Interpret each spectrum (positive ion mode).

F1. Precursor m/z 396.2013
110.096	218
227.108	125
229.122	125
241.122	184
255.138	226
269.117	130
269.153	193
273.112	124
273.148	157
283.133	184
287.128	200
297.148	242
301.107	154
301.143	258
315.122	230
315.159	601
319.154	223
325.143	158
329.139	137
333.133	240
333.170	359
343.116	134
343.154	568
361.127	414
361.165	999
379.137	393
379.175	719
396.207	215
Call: The ion is C20H30NO7+. (p = 1.00). Retention 5.9 min.

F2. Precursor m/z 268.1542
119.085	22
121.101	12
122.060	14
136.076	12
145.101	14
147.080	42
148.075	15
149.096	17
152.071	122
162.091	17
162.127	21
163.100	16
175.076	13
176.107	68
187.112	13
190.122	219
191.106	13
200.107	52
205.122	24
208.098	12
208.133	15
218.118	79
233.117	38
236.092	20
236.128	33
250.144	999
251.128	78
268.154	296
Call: The ion is C14H22NO4+. (p = 1.00). Retention 6.0 min.

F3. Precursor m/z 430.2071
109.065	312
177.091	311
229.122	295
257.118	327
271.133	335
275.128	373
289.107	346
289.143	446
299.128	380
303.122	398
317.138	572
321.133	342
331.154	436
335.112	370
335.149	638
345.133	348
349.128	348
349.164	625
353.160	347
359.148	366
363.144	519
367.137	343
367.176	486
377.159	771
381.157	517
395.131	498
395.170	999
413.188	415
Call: Ion C20H32NO9+, likely [M+NH4]+ of C20H28O9; structure open. (p = 0.97). Retention 6.0 min.

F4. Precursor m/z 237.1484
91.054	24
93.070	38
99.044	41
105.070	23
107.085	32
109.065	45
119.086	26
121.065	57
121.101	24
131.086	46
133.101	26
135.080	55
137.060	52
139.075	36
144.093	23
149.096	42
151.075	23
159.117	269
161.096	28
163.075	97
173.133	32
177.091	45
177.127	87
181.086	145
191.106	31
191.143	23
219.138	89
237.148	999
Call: Ion C14H21O3+, likely [M+H]+ of C14H20O3; structure open. (p = 0.90). Retention 6.0 min.

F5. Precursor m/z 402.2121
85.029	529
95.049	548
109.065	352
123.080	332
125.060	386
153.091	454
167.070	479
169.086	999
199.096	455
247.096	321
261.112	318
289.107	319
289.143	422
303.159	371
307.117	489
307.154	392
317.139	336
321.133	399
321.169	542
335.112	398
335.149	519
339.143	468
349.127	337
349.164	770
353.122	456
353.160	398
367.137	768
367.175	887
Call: Ion C19H32NO8+, likely [M+NH4]+ of C19H28O8; structure open. (p = 0.99). Retention 6.0 min.

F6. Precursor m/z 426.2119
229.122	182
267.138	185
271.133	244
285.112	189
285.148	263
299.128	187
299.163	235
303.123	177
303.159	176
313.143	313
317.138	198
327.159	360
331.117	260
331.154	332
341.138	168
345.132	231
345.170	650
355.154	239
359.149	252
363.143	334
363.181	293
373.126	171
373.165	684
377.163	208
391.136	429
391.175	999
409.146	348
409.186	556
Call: Ion C21H32NO8+, likely [M+NH4]+ of C21H28O8; structure open. (p = 0.96). Retention 6.0 min.

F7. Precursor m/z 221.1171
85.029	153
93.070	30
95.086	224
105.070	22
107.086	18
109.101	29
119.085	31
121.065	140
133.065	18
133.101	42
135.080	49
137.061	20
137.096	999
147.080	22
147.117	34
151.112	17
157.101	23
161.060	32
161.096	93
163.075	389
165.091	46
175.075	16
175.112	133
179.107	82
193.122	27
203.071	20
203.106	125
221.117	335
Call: The ion is C13H17O3+. (p = 1.00). Retention 6.0 min.

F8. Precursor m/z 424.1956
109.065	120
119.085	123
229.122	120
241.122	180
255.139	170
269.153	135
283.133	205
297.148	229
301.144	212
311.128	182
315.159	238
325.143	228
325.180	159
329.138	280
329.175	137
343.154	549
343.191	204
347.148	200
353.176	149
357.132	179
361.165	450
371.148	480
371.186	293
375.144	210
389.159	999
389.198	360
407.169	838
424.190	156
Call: Ion C21H30NO8+, likely [M+NH4]+ of C21H26O8; structure open. (p = 0.95). Retention 6.1 min.

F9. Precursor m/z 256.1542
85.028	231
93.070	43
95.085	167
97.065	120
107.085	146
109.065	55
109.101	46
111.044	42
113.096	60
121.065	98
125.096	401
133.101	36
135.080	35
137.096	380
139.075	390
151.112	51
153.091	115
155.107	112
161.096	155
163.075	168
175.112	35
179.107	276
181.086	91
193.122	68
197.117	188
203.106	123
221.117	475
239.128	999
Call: The ion is C13H22NO4+. (p = 1.00). Retention 6.1 min.

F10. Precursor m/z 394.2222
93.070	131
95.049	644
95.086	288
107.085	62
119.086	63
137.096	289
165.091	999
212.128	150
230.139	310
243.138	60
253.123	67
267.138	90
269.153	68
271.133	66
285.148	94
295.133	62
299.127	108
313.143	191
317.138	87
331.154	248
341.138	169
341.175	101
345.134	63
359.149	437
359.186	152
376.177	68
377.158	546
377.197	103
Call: The ion is C21H32NO6+. (p = 0.96). Retention 6.1 min.

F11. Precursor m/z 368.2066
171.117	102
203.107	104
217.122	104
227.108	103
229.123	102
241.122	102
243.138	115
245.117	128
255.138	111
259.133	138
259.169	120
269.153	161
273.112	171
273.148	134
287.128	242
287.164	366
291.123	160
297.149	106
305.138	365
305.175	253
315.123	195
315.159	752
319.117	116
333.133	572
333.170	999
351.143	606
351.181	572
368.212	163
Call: Ion C19H30NO6+, likely [M+NH4]+ of C19H26O6; structure open. (p = 0.98). Retention 6.1 min.

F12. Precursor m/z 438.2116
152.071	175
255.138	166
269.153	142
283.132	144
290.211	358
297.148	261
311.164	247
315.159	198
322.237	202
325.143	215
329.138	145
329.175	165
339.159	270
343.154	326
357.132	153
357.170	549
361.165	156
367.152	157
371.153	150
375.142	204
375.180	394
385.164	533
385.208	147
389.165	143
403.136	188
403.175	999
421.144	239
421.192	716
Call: The ion is C22H32NO8+. (p = 0.99). Retention 6.1 min.

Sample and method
Source given for the study: Ocean Environmental Samples
MS platform: Q Exactive
Sample metadata: method: Q Exactive LC-MS
Dataset: 220420 PlumesBlooms EnvMetabOrbi
